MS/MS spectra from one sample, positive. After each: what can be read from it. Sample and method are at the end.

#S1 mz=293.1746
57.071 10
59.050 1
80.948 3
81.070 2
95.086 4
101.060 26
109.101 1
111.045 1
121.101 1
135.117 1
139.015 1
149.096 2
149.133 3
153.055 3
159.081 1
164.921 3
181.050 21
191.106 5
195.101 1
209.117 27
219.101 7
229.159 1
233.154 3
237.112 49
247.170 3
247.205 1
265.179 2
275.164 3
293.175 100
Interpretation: C17H25O4+; most likely C17H24O4 as [M+H]+. No structure assigned. Estimated probability 0.81. Observed at 11.5 min.
Peak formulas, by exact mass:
- 57.071 C4H9+
- 81.070 C6H9+
- 95.086 C7H11+ (C10H14O4 lost)
- 101.060 C5H9O2+ (C12H16O2 lost)
- 149.096 C10H13O+ (C7H12O3 lost)
- 149.133 C11H17+ (C6H8O4 lost)
- 153.055 C8H9O3+ (C9H16O lost)
- 181.050 C9H9O4+ (C8H16 lost)
- 191.106 C12H15O2+ (C5H10O2 lost)
- 209.117 C12H17O3+ (C5H8O lost)
- 219.101 C13H15O3+ (C4H10O lost)
- 233.154 C15H21O2+ (C2H4O2 lost)
- 237.112 C13H17O4+ (C4H8 lost)
- 247.170 C16H23O2+ (CH2O2 lost)
- 275.164 C17H23O3+ (H2O lost)
- 293.175 precursor

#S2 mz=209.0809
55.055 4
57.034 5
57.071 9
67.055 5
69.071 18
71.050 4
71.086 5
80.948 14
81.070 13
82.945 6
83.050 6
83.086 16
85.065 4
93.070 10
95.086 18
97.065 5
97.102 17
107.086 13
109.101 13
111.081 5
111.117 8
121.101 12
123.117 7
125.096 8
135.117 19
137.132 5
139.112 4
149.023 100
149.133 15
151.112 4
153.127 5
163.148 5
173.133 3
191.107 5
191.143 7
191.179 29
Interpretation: C11H13O4+; most likely C11H12O4 as [M+H]+. No structure assigned. Estimated probability 0.94. Observed at 11.9 min.
Peak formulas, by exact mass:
- 55.055 C4H7+ (C7H6O4 lost)
- 57.034 C3H5O+ (C8H8O3 lost)
- 57.071 C4H9+ (C7H4O4 lost)
- 67.055 C5H7+ (C6H6O4 lost)
- 69.071 C5H9+ (C6H4O4 lost)
- 81.070 C6H9+ (C5H4O4 lost)
- 83.050 C5H7O+ (C6H6O3 lost)
- 93.070 C7H9+ (C4H4O4 lost)
- 95.086 C7H11+ (C4H2O4 lost)
- 97.065 C6H9O+ (C5H4O3 lost)
- 107.086 C8H11+ (C3H2O4 lost)
- 109.101 C8H13+ (C3O4 lost)
- 111.081 C7H11O+ (C4H2O3 lost)
- 121.101 C9H13+ (C2O4 lost)
- 125.096 C8H13O+ (C3O3 lost)
- 149.023 C8H5O3+ (C3H8O lost)

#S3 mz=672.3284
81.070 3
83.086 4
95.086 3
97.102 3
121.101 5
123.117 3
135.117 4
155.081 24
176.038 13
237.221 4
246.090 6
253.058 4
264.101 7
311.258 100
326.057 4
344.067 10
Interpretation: Unknown. Observed at 11.7 min.

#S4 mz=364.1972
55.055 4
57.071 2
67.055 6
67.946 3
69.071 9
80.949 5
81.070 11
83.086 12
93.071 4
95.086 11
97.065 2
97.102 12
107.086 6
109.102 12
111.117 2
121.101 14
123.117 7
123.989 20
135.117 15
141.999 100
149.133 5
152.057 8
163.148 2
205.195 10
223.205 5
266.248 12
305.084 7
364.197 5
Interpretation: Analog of FA 15:1 amide of taurine; mass difference +15.9772, +S -O. Ion C17H34NO3S2+, neutral C17H33NO3S2. Treat the relationship as a lead only. Observed at 12.0 min.
Peak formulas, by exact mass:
- 55.055 C4H7+
- 57.071 C4H9+
- 67.055 C5H7+
- 69.071 C5H9+
- 81.070 C6H9+
- 83.086 C6H11+
- 93.071 C7H9+
- 95.086 C7H11+
- 97.065 C6H9O+
- 97.102 C7H13+
- 107.086 C8H11+
- 109.102 C8H13+
- 111.117 C8H15+
- 121.101 C9H13+
- 123.117 C9H15+
- 123.989 C2H6NOS2+
- 135.117 C10H15+
- 141.999 C2H8NO2S2+
- 149.133 C11H17+
- 364.197 precursor

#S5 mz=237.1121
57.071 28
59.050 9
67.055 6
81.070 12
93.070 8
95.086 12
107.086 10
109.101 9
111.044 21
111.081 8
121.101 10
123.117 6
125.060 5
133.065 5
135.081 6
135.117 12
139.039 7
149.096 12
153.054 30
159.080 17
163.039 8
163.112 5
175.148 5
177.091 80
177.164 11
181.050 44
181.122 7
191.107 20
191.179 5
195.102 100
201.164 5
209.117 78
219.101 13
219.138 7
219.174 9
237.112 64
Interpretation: Formula only (level 4): ion C13H17O4+; adduct uncertain. Possibly an in-source product of S1. Observed at 11.5 min.
Peak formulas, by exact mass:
- 57.071 C4H9+ (C9H8O4 lost)
- 59.050 C3H7O+ (C10H10O3 lost)
- 67.055 C5H7+ (C8H10O4 lost)
- 81.070 C6H9+ (C7H8O4 lost)
- 93.070 C7H9+ (C6H8O4 lost)
- 95.086 C7H11+ (C6H6O4 lost)
- 107.086 C8H11+ (C5H6O4 lost)
- 109.101 C8H13+ (C5H4O4 lost)
- 111.044 C6H7O2+ (C7H10O2 lost)
- 111.081 C7H11O+ (C6H6O3 lost)
- 121.101 C9H13+ (C4H4O4 lost)
- 123.117 C9H15+ (C4H2O4 lost)
- 125.060 C7H9O2+ (C6H8O2 lost)
- 133.065 C9H9O+ (C4H8O3 lost)
- 135.081 C9H11O+ (C4H6O3 lost)
- 135.117 C10H15+ (C3H2O4 lost)
- 139.039 C7H7O3+ (C6H10O lost)
- 149.096 C10H13O+ (C3H4O3 lost)
- 153.054 C8H9O3+ (C5H8O lost)
- 159.080 C11H11O+ (C2H6O3 lost)
- 163.039 C9H7O3+ (C4H10O lost)
- 163.112 C11H15O+ (C2H2O3 lost)
- 177.091 C11H13O2+ (C2H4O2 lost)
- 181.050 C9H9O4+ (C4H8 lost)
- 181.122 C11H17O2+ (C2O2 lost)
- 191.107 C12H15O2+ (CH2O2 lost)
- 195.102 C11H15O3+ (C2H2O lost)
- 209.117 C12H17O3+ (CO lost)
- 219.101 C13H15O3+ (H2O lost)
- 237.112 precursor

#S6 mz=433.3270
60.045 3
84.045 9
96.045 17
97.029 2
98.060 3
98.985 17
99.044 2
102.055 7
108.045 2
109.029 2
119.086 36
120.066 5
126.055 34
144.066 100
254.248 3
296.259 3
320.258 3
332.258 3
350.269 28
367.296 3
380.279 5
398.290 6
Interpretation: Best ion formula, uncertain: C22H45N2O6+. Estimated probability 0.84. Observed at 11.8 min.
Peak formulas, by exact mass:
- 84.045 C4H6NO+
- 96.045 C5H6NO+
- 102.055 C4H8NO2+
- 119.086 C9H11+
- 120.066 C4H10NO3+
- 126.055 C6H8NO2+
- 144.066 C6H10NO3+

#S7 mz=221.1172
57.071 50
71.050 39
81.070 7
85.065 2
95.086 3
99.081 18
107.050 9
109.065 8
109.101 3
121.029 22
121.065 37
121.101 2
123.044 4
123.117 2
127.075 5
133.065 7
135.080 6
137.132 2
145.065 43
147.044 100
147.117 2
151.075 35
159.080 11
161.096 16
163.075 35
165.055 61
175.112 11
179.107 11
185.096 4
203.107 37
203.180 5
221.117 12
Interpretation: C13H17O3+; most likely C13H16O3 as [M+H]+. No structure assigned. Estimated probability 0.93. Observed at 11.5 min.
Peak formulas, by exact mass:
- 57.071 C4H9+ (C9H8O3 lost)
- 71.050 C4H7O+ (C9H10O2 lost)
- 81.070 C6H9+ (C7H8O3 lost)
- 99.081 C6H11O+ (C7H6O2 lost)
- 107.050 C7H7O+ (C6H10O2 lost)
- 109.065 C7H9O+ (C6H8O2 lost)
- 121.029 C7H5O2+ (C6H12O lost)
- 121.065 C8H9O+ (C5H8O2 lost)
- 127.075 C7H11O2+ (C6H6O lost)
- 133.065 C9H9O+ (C4H8O2 lost)
- 135.080 C9H11O+ (C4H6O2 lost)
- 145.065 C10H9O+ (C3H8O2 lost)
- 147.044 C9H7O2+ (C4H10O lost)
- 151.075 C9H11O2+ (C4H6O lost)
- 159.080 C11H11O+ (C2H6O2 lost)
- 161.096 C11H13O+ (C2H4O2 lost)
- 163.075 C10H11O2+ (C3H6O lost)
- 165.055 C9H9O3+ (C4H8 lost)
- 175.112 C12H15O+ (CH2O2 lost)
- 179.107 C11H15O2+ (C2H2O lost)
- 203.107 C13H15O2+ (H2O lost)
- 221.117 precursor

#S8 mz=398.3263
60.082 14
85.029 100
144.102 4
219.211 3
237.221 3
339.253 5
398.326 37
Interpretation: The ion is C23H44NO4+. Estimated probability 1.00. Observed at 12.1 min.
Peak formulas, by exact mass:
- 60.082 C3H10N+
- 85.029 C4H5O2+
- 398.326 precursor

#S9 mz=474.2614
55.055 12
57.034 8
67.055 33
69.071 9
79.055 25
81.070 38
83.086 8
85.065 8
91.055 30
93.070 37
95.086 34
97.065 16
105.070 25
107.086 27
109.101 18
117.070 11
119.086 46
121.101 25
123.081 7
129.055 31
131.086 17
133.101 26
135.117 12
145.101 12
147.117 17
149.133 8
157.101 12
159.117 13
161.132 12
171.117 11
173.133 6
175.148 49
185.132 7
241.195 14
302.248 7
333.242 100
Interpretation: [M+H]+ of LPE 18:4, C23H40NO7P (rule-based lipid annotation). The chain is known only by its carbons and double bonds. Observed at 11.9 min.
Peak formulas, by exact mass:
- 55.055 C4H7+
- 57.034 C3H5O+
- 67.055 C5H7+
- 69.071 C5H9+
- 79.055 C6H7+
- 81.070 C6H9+
- 83.086 C6H11+
- 85.065 C5H9O+
- 91.055 C7H7+
- 93.070 C7H9+
- 95.086 C7H11+
- 97.065 C6H9O+
- 105.070 C8H9+
- 107.086 C8H11+
- 109.101 C8H13+
- 117.070 C9H9+
- 119.086 C9H11+
- 121.101 C9H13+
- 123.081 C8H11O+
- 129.055 C6H9O3+
- 131.086 C10H11+
- 133.101 C10H13+
- 135.117 C10H15+
- 145.101 C11H13+
- 147.117 C11H15+
- 149.133 C11H17+
- 157.101 C12H13+
- 159.117 C12H15+
- 161.132 C12H17+
- 171.117 C13H15+
- 173.133 C13H17+
- 175.148 C13H19+
- 185.132 C14H17+
- 241.195 C18H25+
- 302.248 C20H32NO+ (C3H9O6P lost)

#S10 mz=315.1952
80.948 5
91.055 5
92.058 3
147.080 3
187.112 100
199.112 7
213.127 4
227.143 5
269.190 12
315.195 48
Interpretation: Neutral formula C20H26O3 ([M+H]+); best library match 1,4a-dimethyl-9-oxo-7-propan-2-yl-3,4,10,10a-tetrahydro-2H-phenanthrene-1-carboxylic acid, SMILES CC(C)c1ccc2c(c1)C(=O)CC1C(C)(C(=O)O)CCCC21C. Observed at 11.8 min.
Peak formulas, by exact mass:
- 147.080 C10H11O+ (C10H16O2 lost)
- 187.112 C13H15O+ (C7H12O2 lost)
- 199.112 C14H15O+ (C6H12O2 lost)
- 213.127 C15H17O+ (C5H10O2 lost)
- 227.143 C16H19O+ (C4H8O2 lost)
- 315.195 precursor

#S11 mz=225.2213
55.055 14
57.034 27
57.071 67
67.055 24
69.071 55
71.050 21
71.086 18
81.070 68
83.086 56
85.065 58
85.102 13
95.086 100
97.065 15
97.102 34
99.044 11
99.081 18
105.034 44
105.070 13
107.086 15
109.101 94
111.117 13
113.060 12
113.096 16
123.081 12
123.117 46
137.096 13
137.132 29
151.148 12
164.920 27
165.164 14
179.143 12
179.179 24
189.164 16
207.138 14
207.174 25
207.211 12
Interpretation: The ion is C15H29O+. Estimated probability 1.00. Observed at 11.6 min.
Peak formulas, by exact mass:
- 55.055 C4H7+ (C11H22O lost)
- 57.034 C3H5O+ (C12H24 lost)
- 57.071 C4H9+ (C11H20O lost)
- 67.055 C5H7+ (C10H22O lost)
- 69.071 C5H9+ (C10H20O lost)
- 71.050 C4H7O+ (C11H22 lost)
- 71.086 C5H11+ (C10H18O lost)
- 81.070 C6H9+ (C9H20O lost)
- 83.086 C6H11+ (C9H18O lost)
- 85.065 C5H9O+ (C10H20 lost)
- 85.102 C6H13+ (C9H16O lost)
- 95.086 C7H11+ (C8H18O lost)
- 97.065 C6H9O+ (C9H20 lost)
- 97.102 C7H13+ (C8H16O lost)
- 99.081 C6H11O+ (C9H18 lost)
- 107.086 C8H11+ (C7H18O lost)
- 109.101 C8H13+ (C7H16O lost)
- 111.117 C8H15+ (C7H14O lost)
- 113.096 C7H13O+ (C8H16 lost)
- 123.117 C9H15+ (C6H14O lost)
- 137.132 C10H17+ (C5H12O lost)
- 151.148 C11H19+ (C4H10O lost)
- 165.164 C12H21+ (C3H8O lost)
- 179.179 C13H23+ (C2H6O lost)
- 207.211 C15H27+ (H2O lost)
Structure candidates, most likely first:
- pentadec-2-en-4-one, CC=CC(=O)CCCCCCCCCCC as [M+H]+ 0.08
- 2-hydroxypentadecan-4-one, CCCCCCCCCCCC(=O)CC(C)O as [M+H-H2O]+ 0.04
- 1-hydroxypentadecan-4-one, CCCCCCCCCCCC(=O)CCCO as [M+H-H2O]+ 0.03
- pentadec-3-en-2-one, CCCCCCCCCCCC=CC(C)=O as [M+H]+ 0.03
- other 0.82

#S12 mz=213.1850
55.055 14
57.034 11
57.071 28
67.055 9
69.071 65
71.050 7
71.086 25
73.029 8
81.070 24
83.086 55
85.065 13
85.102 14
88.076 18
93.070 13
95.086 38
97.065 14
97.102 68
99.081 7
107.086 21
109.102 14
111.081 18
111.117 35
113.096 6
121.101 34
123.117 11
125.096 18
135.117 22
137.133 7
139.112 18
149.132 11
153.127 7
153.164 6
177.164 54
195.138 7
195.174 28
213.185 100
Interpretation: The ion is C13H25O2+. Estimated probability 1.00. Observed at 11.8 min.
Peak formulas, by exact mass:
- 55.055 C4H7+ (C9H18O2 lost)
- 57.034 C3H5O+ (C10H20O lost)
- 57.071 C4H9+ (C9H16O2 lost)
- 67.055 C5H7+ (C8H18O2 lost)
- 69.071 C5H9+ (C8H16O2 lost)
- 71.050 C4H7O+ (C9H18O lost)
- 71.086 C5H11+ (C8H14O2 lost)
- 73.029 C3H5O2+ (C10H20 lost)
- 81.070 C6H9+ (C7H16O2 lost)
- 83.086 C6H11+ (C7H14O2 lost)
- 85.065 C5H9O+ (C8H16O lost)
- 85.102 C6H13+ (C7H12O2 lost)
- 93.070 C7H9+ (C6H16O2 lost)
- 95.086 C7H11+ (C6H14O2 lost)
- 97.065 C6H9O+ (C7H16O lost)
- 97.102 C7H13+ (C6H12O2 lost)
- 99.081 C6H11O+ (C7H14O lost)
- 107.086 C8H11+ (C5H14O2 lost)
- 109.102 C8H13+ (C5H12O2 lost)
- 111.081 C7H11O+ (C6H14O lost)
- 111.117 C8H15+ (C5H10O2 lost)
- 113.096 C7H13O+ (C6H12O lost)
- 123.117 C9H15+ (C4H10O2 lost)
- 125.096 C8H13O+ (C5H12O lost)
- 135.117 C10H15+ (C3H10O2 lost)
- 137.133 C10H17+ (C3H8O2 lost)
- 139.112 C9H15O+ (C4H10O lost)
- 149.132 C11H17+ (C2H8O2 lost)
- 153.127 C10H17O+ (C3H8O lost)
- 153.164 C11H21+ (C2H4O2 lost)
- 177.164 C13H21+ (2 H2O lost)
- 195.174 C13H23O+ (H2O lost)
- 213.185 precursor
Structure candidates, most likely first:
- 13-Hydroxytridecanoic acid, O=C(O)CCCCCCCCCCCCO as [M+H-H2O]+ 0.04
- delta-Tridecalactone, CCCCCCCCC1CCCC(=O)O1 as [M+H]+ 0.04
- 8-hydroxytridecanoic acid, CCCCCC(O)CCCCCCC(=O)O as [M+H-H2O]+ 0.03
- other 0.89

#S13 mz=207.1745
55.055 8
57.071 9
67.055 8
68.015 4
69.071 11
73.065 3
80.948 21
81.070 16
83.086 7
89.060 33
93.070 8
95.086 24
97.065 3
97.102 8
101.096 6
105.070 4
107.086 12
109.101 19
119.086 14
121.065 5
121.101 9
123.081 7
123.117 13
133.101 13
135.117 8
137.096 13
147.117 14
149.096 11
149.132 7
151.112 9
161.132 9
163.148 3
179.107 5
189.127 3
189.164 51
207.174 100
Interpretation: The ion is C14H23O+. Estimated probability 1.00. Observed at 11.4 min.
Peak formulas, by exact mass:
- 55.055 C4H7+ (C10H16O lost)
- 57.071 C4H9+ (C10H14O lost)
- 67.055 C5H7+ (C9H16O lost)
- 69.071 C5H9+ (C9H14O lost)
- 73.065 C4H9O+ (C10H14 lost)
- 81.070 C6H9+ (C8H14O lost)
- 83.086 C6H11+ (C8H12O lost)
- 93.070 C7H9+ (C7H14O lost)
- 95.086 C7H11+ (C7H12O lost)
- 97.065 C6H9O+ (C8H14 lost)
- 97.102 C7H13+ (C7H10O lost)
- 101.096 C6H13O+ (C8H10 lost)
- 105.070 C8H9+ (C6H14O lost)
- 107.086 C8H11+ (C6H12O lost)
- 109.101 C8H13+ (C6H10O lost)
- 119.086 C9H11+ (C5H12O lost)
- 121.065 C8H9O+ (C6H14 lost)
- 121.101 C9H13+ (C5H10O lost)
- 123.081 C8H11O+ (C6H12 lost)
- 123.117 C9H15+ (C5H8O lost)
- 133.101 C10H13+ (C4H10O lost)
- 135.117 C10H15+ (C4H8O lost)
- 137.096 C9H13O+ (C5H10 lost)
- 147.117 C11H15+ (C3H8O lost)
- 149.096 C10H13O+ (C4H10 lost)
- 149.132 C11H17+ (C3H6O lost)
- 151.112 C10H15O+ (C4H8 lost)
- 161.132 C12H17+ (C2H6O lost)
- 163.148 C12H19+ (C2H4O lost)
- 189.164 C14H21+ (H2O lost)
- 207.174 precursor

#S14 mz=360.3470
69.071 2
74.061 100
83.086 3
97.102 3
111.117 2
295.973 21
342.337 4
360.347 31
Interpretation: C21H46NO3+; most likely C21H45NO3 as [M+H]+. No structure assigned. Estimated probability 0.87. Observed at 11.5 min.
Peak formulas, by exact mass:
- 74.061 C3H8NO+
- 360.347 precursor

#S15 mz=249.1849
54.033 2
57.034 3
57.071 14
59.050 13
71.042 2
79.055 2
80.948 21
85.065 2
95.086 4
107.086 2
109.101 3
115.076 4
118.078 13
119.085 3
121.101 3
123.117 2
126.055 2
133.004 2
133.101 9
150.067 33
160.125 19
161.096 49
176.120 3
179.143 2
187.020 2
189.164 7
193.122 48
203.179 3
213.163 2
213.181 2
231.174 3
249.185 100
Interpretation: The ion is C16H25O2+. Estimated probability 0.99. Observed at 11.7 min.
Peak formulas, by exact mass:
- 57.034 C3H5O+ (C13H20O lost)
- 57.071 C4H9+ (C12H16O2 lost)
- 59.050 C3H7O+ (C13H18O lost)
- 79.055 C6H7+ (C10H18O2 lost)
- 95.086 C7H11+ (C9H14O2 lost)
- 107.086 C8H11+ (C8H14O2 lost)
- 109.101 C8H13+ (C8H12O2 lost)
- 115.076 C6H11O2+ (C10H14 lost)
- 118.078 C9H10+•
- 119.085 C9H11+ (C7H14O2 lost)
- 121.101 C9H13+ (C7H12O2 lost)
- 123.117 C9H15+ (C7H10O2 lost)
- 133.101 C10H13+ (C6H12O2 lost)
- 150.067 C9H10O2+•
- 160.125 C12H16+•
- 161.096 C11H13O+ (C5H12O lost)
- 189.164 C14H21+ (C2H4O2 lost)
- 193.122 C12H17O2+ (C4H8 lost)
- 203.179 C15H23+ (CH2O2 lost)
- 231.174 C16H23O+ (H2O lost)
- 249.185 precursor

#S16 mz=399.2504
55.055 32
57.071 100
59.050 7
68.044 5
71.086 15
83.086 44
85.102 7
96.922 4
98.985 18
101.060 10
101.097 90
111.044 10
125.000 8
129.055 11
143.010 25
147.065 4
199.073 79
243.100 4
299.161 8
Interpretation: [M+H]+ of Tri(butoxyethyl)phosphate (C18H39O7P); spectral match. O(CCOCCCC)P(=O)(OCCOCCCC)OCCOCCCC. Observed at 11.7 min.
Peak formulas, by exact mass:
- 55.055 C4H7+
- 57.071 C4H9+
- 59.050 C3H7O+
- 83.086 C6H11+
- 98.985 H4O4P+
- 101.097 C6H13O+
- 125.000 C2H6O4P+
- 143.010 C2H8O5P+
- 199.073 C6H16O5P+
- 243.100 C8H20O6P+ (C10H20O lost)

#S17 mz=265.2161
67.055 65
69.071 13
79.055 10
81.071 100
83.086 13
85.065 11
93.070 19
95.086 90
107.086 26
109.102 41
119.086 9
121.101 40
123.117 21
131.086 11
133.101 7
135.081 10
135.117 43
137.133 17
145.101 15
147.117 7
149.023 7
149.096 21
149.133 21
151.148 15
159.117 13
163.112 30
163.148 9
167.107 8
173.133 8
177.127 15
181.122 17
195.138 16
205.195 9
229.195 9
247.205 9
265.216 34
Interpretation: The ion is C17H29O2+. Estimated probability 1.00. Observed at 12.0 min.
Peak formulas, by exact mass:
- 67.055 C5H7+ (C12H22O2 lost)
- 69.071 C5H9+ (C12H20O2 lost)
- 79.055 C6H7+ (C11H22O2 lost)
- 81.071 C6H9+ (C11H20O2 lost)
- 83.086 C6H11+ (C11H18O2 lost)
- 85.065 C5H9O+ (C12H20O lost)
- 93.070 C7H9+ (C10H20O2 lost)
- 95.086 C7H11+ (C10H18O2 lost)
- 107.086 C8H11+ (C9H18O2 lost)
- 109.102 C8H13+ (C9H16O2 lost)
- 119.086 C9H11+ (C8H18O2 lost)
- 121.101 C9H13+ (C8H16O2 lost)
- 123.117 C9H15+ (C8H14O2 lost)
- 131.086 C10H11+ (C7H18O2 lost)
- 133.101 C10H13+ (C7H16O2 lost)
- 135.081 C9H11O+ (C8H18O lost)
- 135.117 C10H15+ (C7H14O2 lost)
- 137.133 C10H17+ (C7H12O2 lost)
- 145.101 C11H13+ (C6H16O2 lost)
- 147.117 C11H15+ (C6H14O2 lost)
- 149.096 C10H13O+ (C7H16O lost)
- 149.133 C11H17+ (C6H12O2 lost)
- 151.148 C11H19+ (C6H10O2 lost)
- 163.112 C11H15O+ (C6H14O lost)
- 163.148 C12H19+ (C5H10O2 lost)
- 167.107 C10H15O2+ (C7H14 lost)
- 177.127 C12H17O+ (C5H12O lost)
- 181.122 C11H17O2+ (C6H12 lost)
- 195.138 C12H19O2+ (C5H10 lost)
- 205.195 C15H25+ (C2H4O2 lost)
- 229.195 C17H25+ (2 H2O lost)
- 247.205 C17H27O+ (H2O lost)
- 265.216 precursor

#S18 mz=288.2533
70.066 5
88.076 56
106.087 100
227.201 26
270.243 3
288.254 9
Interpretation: Level 2: Lauryl diethanolamide | C16H33NO3 | [M+H]+ | CCCCCCCCCCCC(=O)N(CCO)CCO Branching and double-bond position are not determined by this spectrum. Observed at 11.5 min.
Peak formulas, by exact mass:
- 70.066 C4H8N+
- 88.076 C4H10NO+
- 106.087 C4H12NO2+ (C12H22O lost)
- 227.201 C14H27O2+ (C2H7NO lost)
- 270.243 C16H32NO2+ (H2O lost)
- 288.254 precursor

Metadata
Organism listed for the study: Bathymodiolus antarcticus|1684310
Instrument: Q Exactive
Study design: Spatial metabolomics of deep-sea mussel gill tissue hosting intracellular symbiotic bacteria. The UPLC-MS/MS assay profiles gill filament extracts from several Bathymodiolus and related mussel species, alongside blanks.
Preparation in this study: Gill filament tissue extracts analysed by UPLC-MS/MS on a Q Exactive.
Material: gill filament
Data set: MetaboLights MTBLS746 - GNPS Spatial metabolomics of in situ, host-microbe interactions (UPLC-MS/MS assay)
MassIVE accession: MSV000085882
